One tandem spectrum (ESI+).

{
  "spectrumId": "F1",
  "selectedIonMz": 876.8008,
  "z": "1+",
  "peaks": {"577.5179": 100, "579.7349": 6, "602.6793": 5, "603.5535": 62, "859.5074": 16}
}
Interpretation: Likely formula C55H102O6 ([M+NH4]+, ion C55H106NO6+). RT 44 s.
Annotated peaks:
m/z 577.5179 C37H69O4+
m/z 603.5535 C36H75O6+

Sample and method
Sample origin: Mus musculus
Instrument: LTQ-FT Thermo Scientific
Preparation in this study: Lipid droplets isolated from mouse liver, lipids extracted, diluted 1:50 for TG and 1:3 for phospholipids; reverse-phase C18 UHPLC (Hypersil GOLD) with positive ESI on LTQ-FT Ultra.
Method: phospholipid positive mode LC-MS, FT-ICR
Treatment: fasted, normal chow diet
Genotype: wild type
Material: hepatocyte lipid droplets
Data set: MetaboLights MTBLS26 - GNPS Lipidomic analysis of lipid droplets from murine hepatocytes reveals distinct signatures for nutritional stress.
